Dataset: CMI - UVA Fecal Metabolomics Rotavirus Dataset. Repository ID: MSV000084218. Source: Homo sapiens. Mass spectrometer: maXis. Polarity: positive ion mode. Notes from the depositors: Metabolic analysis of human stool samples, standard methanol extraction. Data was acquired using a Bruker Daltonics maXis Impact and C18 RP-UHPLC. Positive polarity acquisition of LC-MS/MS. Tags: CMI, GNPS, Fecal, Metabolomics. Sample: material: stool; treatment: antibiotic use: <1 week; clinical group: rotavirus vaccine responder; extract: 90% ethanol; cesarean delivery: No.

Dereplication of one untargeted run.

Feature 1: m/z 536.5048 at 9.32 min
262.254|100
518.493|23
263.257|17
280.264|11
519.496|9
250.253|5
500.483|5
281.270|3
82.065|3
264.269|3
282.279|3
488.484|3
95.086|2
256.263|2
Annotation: Likely formula C34H65NO3 ([M+H]+, ion C34H66NO3+). Likely class: Sphingolipids. Confidence 1.00.

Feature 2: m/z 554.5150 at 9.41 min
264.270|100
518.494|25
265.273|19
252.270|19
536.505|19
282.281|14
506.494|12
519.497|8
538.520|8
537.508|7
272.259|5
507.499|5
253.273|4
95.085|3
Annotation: Likely formula C34H67NO4 ([M+H]+, ion C34H68NO4+). Confidence 0.97.

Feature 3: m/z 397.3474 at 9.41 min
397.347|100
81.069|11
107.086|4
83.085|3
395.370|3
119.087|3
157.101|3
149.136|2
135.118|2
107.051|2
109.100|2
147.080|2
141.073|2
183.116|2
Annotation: The ion is C28H45O+. Likely class: Steroids and steroid derivatives. Confidence 0.98.
Possible structures for C28H44O [M+H]+ (probability): Vitamin D2, C=C1CCC(O)CC1=CC=C1CCCC2(C)C1CCC2C(C)C=CC(C)C(C)C 0.26; ergosta-5,7,24(28)-trien-3beta-ol, C=C(CCC(C)C1CCC2C3=CC=C4CC(O)CCC4(C)C3CCC21C)C(C)C 0.11; CC(C)CCCC(C)C1CCC2C3CC45C=CC(=O)C4CCC5(C)C3CCC12C 0.08; C=C1CCC(O)CC1=CC=C1CCCC2(C)C1CCC2C(C)CCC(=C)C(C)C 0.07; C=C1CCC(O)CC1=CC=C1CCCC2(C)C1CCC2C(C=CCC(C)C)CC 0.05; none of these 0.43

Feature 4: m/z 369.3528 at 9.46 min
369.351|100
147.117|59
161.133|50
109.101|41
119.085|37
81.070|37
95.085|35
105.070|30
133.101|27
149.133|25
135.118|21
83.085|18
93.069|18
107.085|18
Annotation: The ion is C27H45+. Likely class: Steroids and steroid derivatives. Confidence 1.00.

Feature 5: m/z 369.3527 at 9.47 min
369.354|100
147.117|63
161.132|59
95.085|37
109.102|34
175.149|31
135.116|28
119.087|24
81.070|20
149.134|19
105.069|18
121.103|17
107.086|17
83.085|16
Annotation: The ion is C27H45+. Likely class: Steroids and steroid derivatives. Confidence 1.00.

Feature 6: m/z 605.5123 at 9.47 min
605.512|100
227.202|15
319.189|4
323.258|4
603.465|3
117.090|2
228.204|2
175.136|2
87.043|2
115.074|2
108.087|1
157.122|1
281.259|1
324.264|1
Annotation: The ion is C36H70NaO5+. Another ion of the same compound would help confirm this. Confidence 0.94.

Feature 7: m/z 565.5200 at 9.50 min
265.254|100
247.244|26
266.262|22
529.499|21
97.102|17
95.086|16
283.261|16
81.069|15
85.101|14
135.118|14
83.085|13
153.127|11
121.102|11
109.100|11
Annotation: The ion is C36H69O4+. Likely class: Fatty Acyls. Confidence 1.00.

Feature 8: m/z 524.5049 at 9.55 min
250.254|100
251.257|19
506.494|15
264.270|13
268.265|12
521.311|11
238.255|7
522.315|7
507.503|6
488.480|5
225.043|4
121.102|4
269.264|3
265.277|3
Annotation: Likely formula C33H65NO3 ([M+H]+, ion C33H66NO3+). Likely class: Sphingolipids. Confidence 0.95.

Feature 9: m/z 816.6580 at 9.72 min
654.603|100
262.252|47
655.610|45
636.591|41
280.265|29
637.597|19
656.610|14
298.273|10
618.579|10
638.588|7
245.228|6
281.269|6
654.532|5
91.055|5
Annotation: Lipid HexCer 40:1;O4 (C46H89NO10, [M+H]+); chains and positions are not fixed. Confidence 0.91.

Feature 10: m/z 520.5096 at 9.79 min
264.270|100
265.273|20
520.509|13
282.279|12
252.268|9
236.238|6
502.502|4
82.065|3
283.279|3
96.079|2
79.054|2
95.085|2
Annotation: The ion is C34H66NO2+. Likely class: Sphingolipids. Confidence 1.00.

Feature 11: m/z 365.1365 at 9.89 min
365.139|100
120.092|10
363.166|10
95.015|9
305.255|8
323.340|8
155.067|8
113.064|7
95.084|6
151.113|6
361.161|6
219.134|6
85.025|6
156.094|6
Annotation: Unassigned.

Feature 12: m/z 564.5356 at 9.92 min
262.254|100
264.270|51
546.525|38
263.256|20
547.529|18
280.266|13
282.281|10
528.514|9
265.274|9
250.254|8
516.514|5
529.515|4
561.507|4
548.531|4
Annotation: ceramide; Cer 36:2;O2; C36H69NO3; [M+H]+.

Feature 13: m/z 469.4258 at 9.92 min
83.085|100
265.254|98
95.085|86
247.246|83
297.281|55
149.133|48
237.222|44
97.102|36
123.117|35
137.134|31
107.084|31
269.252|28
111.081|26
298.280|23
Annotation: Likely formula C29H56O4 ([M+H]+, ion C29H57O4+). Confidence 0.92.
Possible structures for C29H56O4 [M+H]+ (probability): 12-hydroxy stearic acid-C10:0, CCCCCCCCCC(=O)OC(CCCCCCC)CCCCCCCCCCC(=O)O 0.06; methyl 10-decanoyloxyoctadecanoate, CCCCCCCCCC(=O)OC(CCCCCCCC)CCCCCCCCC(=O)OC 0.04; none of these 0.90
